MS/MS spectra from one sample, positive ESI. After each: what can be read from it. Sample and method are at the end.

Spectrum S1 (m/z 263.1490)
113.0600 Th / 100 [C6H9O2+]
119.0857 Th / 21 [C9H11+]
143.0856 Th / 22 [C11H11+]
145.1013 Th / 23 [C11H13+]
157.1013 Th / 29
161.0962 Th / 28 [C11H13O+]
171.1171 Th / 25
175.0751 Th / 31 [C11H11O2+]
175.1117 Th / 28
189.0909 Th / 29
203.0695 Th / 27
203.1058 Th / 33
217.0850 Th / 22
217.1216 Th / 38
ID: Ion C12H23O6+, likely [M+H]+ of C12H22O6; structure open. (p = 0.99). Retention 4.2 min.
Chance of each structure for C12H22O6 [M+H]+: 5% C=C(C)C(=O)OCCOCCOCCOCCO; 4% CC=CC(=O)OCCOCCOCCOCCO; 3% O=C(OCCOCCOCCOCCO)C1CC1 (in silico); 88% something else

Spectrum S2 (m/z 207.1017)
73.0654 Th / 93 [C4H9O+]
105.0703 Th / 61 [C8H9+]
119.0857 Th / 84 [C9H11+]
133.0651 Th / 40 [C9H9O+]
133.1011 Th / 60 [C10H13+]
147.0804 Th / 75 [C10H11O+]
161.0597 Th / 39 [C10H9O2+]
161.0961 Th / 100 [C11H13O+]
165.0909 Th / 49 [C10H13O2+]
176.0704 Th / 34
179.1056 Th / 33
189.0905 Th / 38
190.0862 Th / 79
207.1009 Th / 86 [C12H15O3+ (precursor)]
ID: Composition C12H15O3+; not identified further. (p = 1.00). Retention 3.7 min.

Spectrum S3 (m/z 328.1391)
74.0971 Th / 83 [C4H12N+]
93.0701 Th / 8 [C7H9+]
95.0860 Th / 8 [C7H11+]
102.0552 Th / 8 [C4H8NO2+]
123.0804 Th / 9 [C8H11O+]
140.1070 Th / 100 [C8H14NO+]
151.0753 Th / 8 [C9H11O2+]
153.0179 Th / 17 [C7H5O4+]
171.0291 Th / 14 [C7H7O5+]
250.1067 Th / 12
254.1752 Th / 19
264.1236 Th / 8 [C14H18NO4+]
293.1021 Th / 8 [C15H17O6+]
310.1282 Th / 13
ID: Composition C15H22NO7+; not identified further. (p = 0.98). Retention 3.5 min.

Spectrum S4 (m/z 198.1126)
124.0759 Th / 100 [C7H10NO+]
138.0914 Th / 20 [C8H12NO+]
166.0863 Th / 10 [C9H12NO2+]
198.1124 Th / 29 [C10H16NO3+ (precursor)]
ID: Ion C10H16NO3+, likely [M+H]+ of C10H15NO3; structure open. (p = 0.73). Retention 4.2 min.

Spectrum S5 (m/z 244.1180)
124.0759 Th / 22 [C7H10NO+]
152.0707 Th / 8 [C8H10NO2+]
156.1021 Th / 13 [C8H14NO2+]
184.0970 Th / 79 [C9H14NO3+]
212.0918 Th / 100 [C10H14NO4+]
ID: Composition C11H18NO5+; not identified further. Class: Carboxylic acids and derivatives. (p = 1.00). Retention 3.9 min.

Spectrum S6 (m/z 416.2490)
57.0706 Th / 6 [C4H9+]
59.0498 Th / 27 [C3H7O+]
74.0970 Th / 55
87.0445 Th / 5 [C4H7O2+]
89.0602 Th / 39 [C4H9O2+]
117.0549 Th / 100 [C5H9O3+]
133.0860 Th / 19 [C6H13O3+]
161.0808 Th / 7 [C7H13O4+]
ID: Composition C17H38NO10+; not identified further. Class: Carboxylic acids and derivatives. (p = 0.93). Retention 3.6 min.

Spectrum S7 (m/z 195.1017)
79.0547 Th / 15 [C6H7+]
93.0703 Th / 26 [C7H9+]
107.0496 Th / 13 [C7H7O+]
107.0859 Th / 34 [C8H11+]
121.0651 Th / 21 [C8H9O+]
121.1014 Th / 23 [C9H13+]
135.0442 Th / 21 [C8H7O2+]
135.0805 Th / 60 [C9H11O+]
149.0962 Th / 41 [C10H13O+]
153.0911 Th / 29 [C9H13O2+]
177.0908 Th / 16 [C11H13O2+]
177.1031 Th / 16
178.0497 Th / 13
195.1019 Th / 100 [C11H15O3+ (precursor)]
ID: Composition C11H15O3+; not identified further. (p = 1.00). Retention 4.3 min.

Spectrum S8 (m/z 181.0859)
67.0549 Th / 5 [C5H7+]
79.0548 Th / 10 [C6H7+]
93.0703 Th / 16 [C7H9+]
107.0858 Th / 43 [C8H11+]
109.1015 Th / 13 [C8H13+]
117.0701 Th / 32 [C9H9+]
121.0651 Th / 14 [C8H9O+]
121.1013 Th / 12
135.0442 Th / 4 [C8H7O2+]
135.0805 Th / 100 [C9H11O+]
139.0756 Th / 6 [C8H11O2+]
153.0909 Th / 12 [C9H13O2+]
163.0754 Th / 18 [C10H11O2+]
181.0859 Th / 33 [C10H13O3+ (precursor)]
ID: Composition C10H13O3+; not identified further. (p = 1.00). Retention 3.6 min.

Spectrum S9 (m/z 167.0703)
79.0548 Th / 24 [C6H7+]
81.0705 Th / 15 [C6H9+]
93.0703 Th / 40 [C7H9+]
107.0497 Th / 20 [C7H7O+]
107.0860 Th / 54
109.0651 Th / 13 [C7H9O+]
111.0808 Th / 27 [C7H11O+]
121.0652 Th / 41 [C8H9O+]
121.1014 Th / 36
125.0599 Th / 36 [C7H9O2+]
139.0755 Th / 49 [C8H11O2+]
149.0597 Th / 21 [C9H9O2+]
149.0961 Th / 16
167.0703 Th / 100 [C9H11O3+ (precursor)]
ID: Composition C9H11O3+; not identified further. (p = 1.00). Retention 3.9 min.

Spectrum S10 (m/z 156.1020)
55.0185 Th / 12 [C3H3O+]
55.0549 Th / 26 [C4H7+]
69.0705 Th / 44 [C5H9+]
83.0860 Th / 100 [C6H11+]
86.0969 Th / 21 [C5H12N+]
93.0703 Th / 24 [C7H9+]
95.0860 Th / 18 [C7H11+]
110.0967 Th / 25 [C7H12N+]
111.0807 Th / 62 [C7H11O+]
121.0649 Th / 13 [C8H9O+]
128.1071 Th / 23 [C7H14NO+]
138.0913 Th / 14 [C8H12NO+]
139.0753 Th / 30 [C8H11O2+]
156.1021 Th / 19 [C8H14NO2+ (precursor)]
ID: Composition C8H14NO2+; not identified further. (p = 1.00). Retention 3.8 min.

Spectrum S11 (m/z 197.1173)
91.0548 Th / 7 [C7H7+]
93.0703 Th / 17 [C7H9+]
105.0703 Th / 11 [C8H9+]
107.0859 Th / 49 [C8H11+]
109.0652 Th / 7 [C7H9O+]
109.1015 Th / 7 [C8H13+]
133.1013 Th / 49 [C10H13+]
135.1169 Th / 53 [C10H15+]
137.0598 Th / 10 [C8H9O2+]
137.0961 Th / 8 [C9H13O+]
151.1118 Th / 8 [C10H15O+]
161.0961 Th / 34 [C11H13O+]
179.1066 Th / 100 [C11H15O2+]
197.1169 Th / 65 [C11H17O3+ (precursor)]
ID: [M+H]+, C11H16O3, CC1(C)CC(O)CC2(C)OC(=O)C=C12, Loliolide [level 2]. Belongs to Organoheterocyclic compounds / Benzofurans. Retention 3.7 min.

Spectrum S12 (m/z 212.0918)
81.0704 Th / 11 [C6H9+]
88.0397 Th / 4 [C3H6NO2+]
96.0810 Th / 5 [C6H10N+]
109.0651 Th / 6 [C7H9O+]
124.0759 Th / 58 [C7H10NO+]
141.0915 Th / 5 [C8H13O2+]
152.0702 Th / 12 [C8H10NO2+]
152.1070 Th / 8
156.1020 Th / 28 [C8H14NO2+]
184.0970 Th / 100 [C9H14NO3+]
194.0271 Th / 8
212.0920 Th / 36 [C10H14NO4+ (precursor)]
ID: Composition C10H14NO4+; not identified further. (p = 0.99). Retention 3.9 min.

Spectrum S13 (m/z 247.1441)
131.0854 Th / 5 [C10H11+]
145.1012 Th / 5 [C11H13+]
159.0804 Th / 5 [C11H11O+]
159.1169 Th / 6 [C12H15+]
173.0976 Th / 5
174.0915 Th / 18 [C11H12NO+]
174.1278 Th / 15 [C12H16N+]
187.0744 Th / 4
187.1124 Th / 6 [C13H15O+]
200.0942 Th / 5
202.1226 Th / 100 [C13H16NO+]
212.1074 Th / 7 [C14H14NO+]
230.1176 Th / 23 [C14H16NO2+]
247.1447 Th / 32 [C14H19N2O2+ (precursor)]
ID: Composition C14H19N2O2+; not identified further. (p = 1.00). Retention 4.3 min.

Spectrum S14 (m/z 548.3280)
59.0498 Th / 29 [C3H7O+]
74.0971 Th / 35
87.0444 Th / 7 [C4H7O2+]
89.0602 Th / 47 [C4H9O2+]
117.0549 Th / 100 [C5H9O3+]
133.0859 Th / 19 [C6H13O3+]
161.0806 Th / 7 [C7H13O4+]
177.1113 Th / 5
ID: Composition C23H50NO13+; not identified further. (p = 0.98). Retention 4.2 min.

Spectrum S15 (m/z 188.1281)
55.0549 Th / 13 [C4H7+]
69.0705 Th / 17 [C5H9+]
83.0861 Th / 100 [C6H11+]
93.0703 Th / 8 [C7H9+]
95.0860 Th / 7 [C7H11+]
110.0966 Th / 8 [C7H12N+]
111.0807 Th / 69 [C7H11O+]
128.1072 Th / 38 [C7H14NO+]
138.0912 Th / 16 [C8H12NO+]
139.0754 Th / 77 [C8H11O2+]
156.1020 Th / 85 [C8H14NO2+]
157.0861 Th / 18 [C8H13O3+]
167.0553 Th / 17
174.1126 Th / 18 [C8H16NO3+]
ID: Ion C9H18NO3+, likely [M+H]+ of C9H17NO3; structure open. Class: Fatty Acyls. (p = 0.92). Retention 3.8 min.
Chance of each structure for C9H17NO3 [M+H]+: 35% methyl 8-amino-8-oxooctanoate, COC(=O)CCCCCCC(N)=O; 4% 9-amino-9-oxononanoic acid, NC(=O)CCCCCCCC(=O)O; 61% something else

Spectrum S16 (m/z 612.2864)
74.0971 Th / 6 [C4H12N+]
82.0654 Th / 5 [C5H8N+]
110.0604 Th / 17 [C6H8NO+]
111.0446 Th / 8 [C6H7O2+]
124.0759 Th / 40 [C7H10NO+]
125.0599 Th / 35 [C7H9O2+]
128.0707 Th / 21 [C6H10NO2+]
142.0863 Th / 62 [C7H12NO2+]
152.0709 Th / 4 [C8H10NO2+]
166.0866 Th / 5 [C9H12NO2+]
170.0811 Th / 28 [C8H12NO3+]
184.0969 Th / 100 [C9H14NO3+]
216.1234 Th / 11 [C10H18NO4+]
ID: Ion formula probably C26H46NO15+. Class: Organooxygen compounds. (p = 0.78). Retention 3.8 min.

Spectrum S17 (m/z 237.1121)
105.0703 Th / 45 [C8H9+]
107.0858 Th / 46 [C8H11+]
131.0855 Th / 43 [C10H11+]
135.0806 Th / 62 [C9H11O+]
145.1011 Th / 45 [C11H13+]
149.0960 Th / 66 [C10H13O+]
159.0807 Th / 43 [C11H11O+]
163.0754 Th / 54 [C10H11O2+]
163.1118 Th / 52 [C11H15O+]
177.0545 Th / 51 [C10H9O3+]
177.0907 Th / 99 [C11H13O2+]
191.1064 Th / 100 [C12H15O2+]
219.1003 Th / 42
237.1125 Th / 60 [C13H17O4+ (precursor)]
ID: Composition C13H17O4+; not identified further. (p = 0.99). Retention 4.0 min.

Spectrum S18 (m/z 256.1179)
108.0448 Th / 23 [C6H6NO+]
122.0602 Th / 11 [C7H8NO+]
124.0759 Th / 10 [C7H10NO+]
136.0759 Th / 7 [C8H10NO+]
150.0550 Th / 23 [C8H8NO2+]
154.0864 Th / 11 [C8H12NO2+]
164.0706 Th / 15 [C9H10NO2+]
182.0813 Th / 100 [C9H12NO3+]
192.0652 Th / 9 [C10H10NO3+]
196.0970 Th / 23 [C10H14NO3+]
224.0919 Th / 18 [C11H14NO4+]
238.1066 Th / 4
256.1177 Th / 15 [C12H18NO5+ (precursor)]
ID: Composition C12H18NO5+; not identified further. (p = 1.00). Retention 3.8 min.

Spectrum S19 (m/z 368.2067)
74.0971 Th / 48 [C4H12N+]
94.0658 Th / 16 [C6H8N+]
95.0861 Th / 41 [C7H11+]
102.0554 Th / 35 [C4H8NO2+]
145.1014 Th / 7 [C11H13+]
155.1069 Th / 8 [C9H15O2+]
173.0963 Th / 8 [C12H13O+]
180.1028 Th / 10 [C10H14NO2+]
187.1115 Th / 7 [C13H15O+]
216.1379 Th / 7 [C14H18NO+]
248.1638 Th / 11
308.1856 Th / 100 [C17H26NO4+]
336.1082 Th / 7
368.2086 Th / 44 [C19H30NO6+ (precursor)]
ID: Ion C19H30NO6+, likely [M+H]+ of C19H29NO6; structure open. (p = 0.91). Retention 4.3 min.

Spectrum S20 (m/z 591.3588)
74.0969 Th / 13
87.0446 Th / 10 [C4H7O2+]
89.0602 Th / 100 [C4H9O2+]
95.0494 Th / 7 [C6H7O+]
105.0703 Th / 5 [C8H9+]
109.0285 Th / 5 [C6H5O2+]
133.0860 Th / 23 [C6H13O3+]
175.8694 Th / 4
177.1127 Th / 6 [C8H17O4+]
218.1781 Th / 10
218.2025 Th / 9
303.3357 Th / 6
453.1112 Th / 4
572.4955 Th / 5
ID: [M+H]+ of C26H54O14: HO-PEG13-OH, OCCOCCOCCOCCOCCOCCOCCOCCOCCOCCOCCOCCOCCO. Class: Organooxygen compounds. (p = 0.92). Retention 3.9 min.
Chance of each structure for C26H54O14 [M+H]+: 92% HO-PEG13-OH, OCCOCCOCCOCCOCCOCCOCCOCCOCCOCCOCCOCCOCCO; 8% something else

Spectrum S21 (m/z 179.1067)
91.0547 Th / 13 [C7H7+]
93.0704 Th / 14 [C7H9+]
105.0703 Th / 21 [C8H9+]
107.0859 Th / 28 [C8H11+]
119.0496 Th / 7 [C8H7O+]
119.0858 Th / 22 [C9H11+]
123.0808 Th / 7 [C8H11O+]
133.0649 Th / 10 [C9H9O+]
133.1013 Th / 59 [C10H13+]
137.0598 Th / 7 [C8H9O2+]
151.0754 Th / 10 [C9H11O2+]
151.1119 Th / 7 [C10H15O+]
161.0961 Th / 27 [C11H13O+]
179.1066 Th / 100 [C11H15O2+ (precursor)]
ID: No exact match. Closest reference: Dihydrojasmonic Acid, CCCCCC1C(=O)CCC1CC(=O)O ([M+H-2H2O]+ 177.1274), shifted by +1.9793 (+O -CH2). Ion formula C11H15O2+. The link is tentative. Retention 4.1 min.

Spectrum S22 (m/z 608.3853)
87.0446 Th / 12 [C4H7O2+]
89.0602 Th / 100 [C4H9O2+]
133.0860 Th / 43 [C6H13O3+]
177.1123 Th / 8 [C8H17O4+]
ID: [M+NH4]+ of C26H54O14: HO-PEG13-OH, OCCOCCOCCOCCOCCOCCOCCOCCOCCOCCOCCOCCOCCO. Class: Organooxygen compounds. (p = 0.97). Retention 3.9 min.
Chance of each structure for C26H54O14 [M+NH4]+: 97% HO-PEG13-OH, OCCOCCOCCOCCOCCOCCOCCOCCOCCOCCOCCOCCOCCO; 3% something else

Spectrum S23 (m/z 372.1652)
57.0706 Th / 9 [C4H9+]
74.0970 Th / 100
81.0707 Th / 4 [C6H9+]
203.1081 Th / 6 [C13H15O2+]
217.0862 Th / 5
231.1014 Th / 6 [C14H15O3+]
247.1340 Th / 6 [C15H19O3+]
273.1129 Th / 6 [C16H17O4+]
277.1077 Th / 5 [C15H17O5+]
291.1219 Th / 9
309.1336 Th / 6 [C16H21O6+]
319.1163 Th / 5
337.1292 Th / 12 [C17H21O7+]
355.1378 Th / 5
ID: Composition C17H26NO8+; not identified further. (p = 0.95). Retention 4.0 min.

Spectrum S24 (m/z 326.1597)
74.0242 Th / 76 [C2H4NO2+]
80.0500 Th / 25 [C5H6N+]
95.0860 Th / 100 [C7H11+]
119.0857 Th / 27 [C9H11+]
133.1013 Th / 27 [C10H13+]
161.0961 Th / 46 [C11H13O+]
175.1118 Th / 55 [C12H15O+]
193.1224 Th / 34 [C12H17O2+]
202.1226 Th / 37 [C13H16NO+]
203.1067 Th / 45 [C13H15O2+]
248.1280 Th / 36 [C14H18NO3+]
266.1384 Th / 24 [C14H20NO4+]
280.1541 Th / 68 [C15H22NO4+]
326.1599 Th / 62 [C16H24NO6+ (precursor)]
ID: Ion C16H24NO6+, likely [M+H]+ of C16H23NO6; structure open. Class: Carboxylic acids and derivatives. (p = 0.96). Retention 3.5 min.
Chance of each structure for C16H23NO6 [M+H]+: 8% COC(=O)C(C)C=CC=C(C)C1CNC(C(=O)O)C1CC(=O)O (in silico); 4% CC(=CC=CC(C)(C)C(=O)O)C1CNC(C(=O)O)C1CC(=O)O; 3% COC(=O)C1NCC(C(C)=CC=CC(C)C(=O)O)C1CC(=O)O (in silico); 3% COC(=O)CC1C(C(C)=CC=CC(C)C(=O)O)CNC1C(=O)O (in silico); 82% something else

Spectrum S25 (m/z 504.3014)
57.0704 Th / 4 [C4H9+]
59.0498 Th / 33 [C3H7O+]
74.0970 Th / 46
87.0444 Th / 5 [C4H7O2+]
89.0602 Th / 43 [C4H9O2+]
117.0549 Th / 100 [C5H9O3+]
133.0859 Th / 20 [C6H13O3+]
161.0810 Th / 7 [C7H13O4+]
ID: Composition C21H46NO12+; not identified further. Class: Carboxylic acids and derivatives. (p = 0.98). Retention 4.0 min.

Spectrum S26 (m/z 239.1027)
105.0702 Th / 2 [C8H9+]
133.0762 Th / 5 [C8H9N2+]
147.0552 Th / 5 [C8H7N2O+]
147.0802 Th / 2 [C10H11O+]
151.0751 Th / 3 [C9H11O2+]
161.0712 Th / 35 [C9H9N2O+]
179.0833 Th / 11
180.0894 Th / 9 [C9H12N2O2+•]
189.0667 Th / 6 [C10H9N2O2+]
193.1006 Th / 7
194.1040 Th / 4
207.0768 Th / 10 [C10H11N2O3+]
221.0940 Th / 9
239.1026 Th / 100 [C11H15N2O4+ (precursor)]
ID: Ion C11H15N2O4+, likely [M+H]+ of C11H14N2O4; structure open. (p = 0.96). Retention 3.5 min.
Chance of each structure for C11H14N2O4 [M+H]+: 17% 3-[5-(3-methoxy-3-oxopropyl)pyrazin-2-yl]propanoic acid, COC(=O)CCc1cnc(CCC(=O)O)cn1; 83% something else

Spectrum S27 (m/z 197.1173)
93.0703 Th / 14 [C7H9+]
105.0702 Th / 8 [C8H9+]
107.0858 Th / 42 [C8H11+]
109.0652 Th / 5 [C7H9O+]
109.1015 Th / 6 [C8H13+]
119.0857 Th / 5 [C9H11+]
133.1012 Th / 44 [C10H13+]
135.1169 Th / 50 [C10H15+]
137.0597 Th / 6 [C8H9O2+]
137.0961 Th / 8 [C9H13O+]
151.1116 Th / 6 [C10H15O+]
161.0961 Th / 30 [C11H13O+]
179.1066 Th / 100 [C11H15O2+]
197.1170 Th / 72 [C11H17O3+ (precursor)]
ID: C11H16O3, seen as [M+H]+. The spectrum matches Loliolide, CC1(C)CC(O)CC2(C)OC(=O)C=C12 (MSI level 2). Class: Benzofurans. Retention 4.1 min.

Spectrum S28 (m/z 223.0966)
93.0703 Th / 41 [C7H9+]
107.0858 Th / 68 [C8H11+]
121.0650 Th / 39 [C8H9O+]
121.1014 Th / 49 [C9H13+]
135.0805 Th / 78 [C9H11O+]
149.0599 Th / 56 [C9H9O2+]
149.0960 Th / 68 [C10H13O+]
163.0752 Th / 91 [C10H11O2+]
163.1115 Th / 51
167.0704 Th / 73 [C9H11O3+]
177.0909 Th / 100 [C11H13O2+]
205.0852 Th / 44
205.1215 Th / 65
223.0964 Th / 57 [C12H15O4+ (precursor)]
ID: Composition C12H15O4+; not identified further. (p = 1.00). Retention 3.9 min.

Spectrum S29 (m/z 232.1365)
69.0704 Th / 34 [C5H9+]
81.0703 Th / 5 [C6H9+]
93.0703 Th / 12 [C7H9+]
95.0860 Th / 9 [C7H11+]
107.0856 Th / 5 [C8H11+]
111.1170 Th / 6 [C8H15+]
113.0422 Th / 11 [C6H9S+]
127.0577 Th / 14 [C7H11S+]
135.1171 Th / 23 [C10H15+]
169.1044 Th / 100 [C10H17S+]
186.1315 Th / 9 [C10H20NS+]
215.1097 Th / 33 [C11H19O2S+]
220.0631 Th / 5
232.1360 Th / 28 [C11H22NO2S+ (precursor)]
ID: Composition C11H22NO2S+; not identified further. Class: Carboxylic acids and derivatives. (p = 0.99). Retention 4.0 min.

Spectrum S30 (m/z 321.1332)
145.1015 Th / 49 [C11H13+]
157.1014 Th / 46 [C12H13+]
173.0963 Th / 53 [C12H13O+]
187.0749 Th / 42 [C12H11O2+]
187.1119 Th / 50 [C13H15O+]
201.0904 Th / 54
215.1069 Th / 69 [C14H15O2+]
229.1220 Th / 58 [C15H17O2+]
243.1015 Th / 40 [C15H15O3+]
257.1171 Th / 57 [C16H17O3+]
261.1142 Th / 43
275.1280 Th / 59 [C16H19O4+]
303.1244 Th / 41 [C17H19O5+]
321.1357 Th / 100 [C17H21O6+ (precursor)]
ID: Ion C17H21O6+, likely [M+H]+ of C17H20O6; structure open. (p = 0.91). Retention 4.3 min.

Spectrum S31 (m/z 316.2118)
56.0501 Th / 30 [C3H6N+]
69.0705 Th / 27 [C5H9+]
74.0971 Th / 58 [C4H12N+]
81.0703 Th / 18 [C6H9+]
82.0657 Th / 17 [C5H8N+]
102.0553 Th / 79 [C4H8NO2+]
129.0914 Th / 25 [C7H13O2+]
130.0862 Th / 20 [C6H12NO2+]
147.1170 Th / 20 [C11H15+]
156.1019 Th / 43 [C8H14NO2+]
192.1384 Th / 19
224.1645 Th / 54 [C13H22NO2+]
242.1749 Th / 18 [C13H24NO3+]
298.2019 Th / 100 [C16H28NO4+]
ID: Ion C16H30NO5+, likely [M+H]+ of C16H29NO5; structure open. (p = 0.84). Retention 3.5 min.

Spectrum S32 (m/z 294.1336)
80.0501 Th / 98 [C5H6N+]
95.0860 Th / 86 [C7H11+]
119.0860 Th / 25 [C9H11+]
145.1013 Th / 34 [C11H13+]
150.0913 Th / 81 [C9H12NO+]
166.0862 Th / 26 [C9H12NO2+]
174.1278 Th / 22 [C12H16N+]
202.1224 Th / 54 [C13H16NO+]
230.1168 Th / 25
234.1490 Th / 33
258.1128 Th / 57 [C15H16NO3+]
262.1438 Th / 22
276.1235 Th / 100 [C15H18NO4+]
294.1338 Th / 72 [C15H20NO5+ (precursor)]
ID: Ion C15H20NO5+, likely [M+H]+ of C15H19NO5; structure open. (p = 0.79). Retention 4.3 min.

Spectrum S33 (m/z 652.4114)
87.0445 Th / 14 [C4H7O2+]
89.0602 Th / 100 [C4H9O2+]
133.0860 Th / 40 [C6H13O3+]
177.1121 Th / 7 [C8H17O4+]
ID: Formula C28H58O15, ion [M+NH4]+. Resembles HO-PEG14-OH (OCCOCCOCCOCCOCCOCCOCCOCCOCCOCCOCCOCCOCCOCCO) but not peak for peak; possibly an isomer. Retention 4.1 min.

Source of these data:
Source given for the study: environmental samples
Instrument: Q Exactive HF
Preparation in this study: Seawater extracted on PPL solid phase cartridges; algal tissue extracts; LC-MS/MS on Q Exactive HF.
Run details: extract: PPL solid phase extraction; water position: Benthos; material: seawater dissolved organic matter; setting: kelp forest site 2
Data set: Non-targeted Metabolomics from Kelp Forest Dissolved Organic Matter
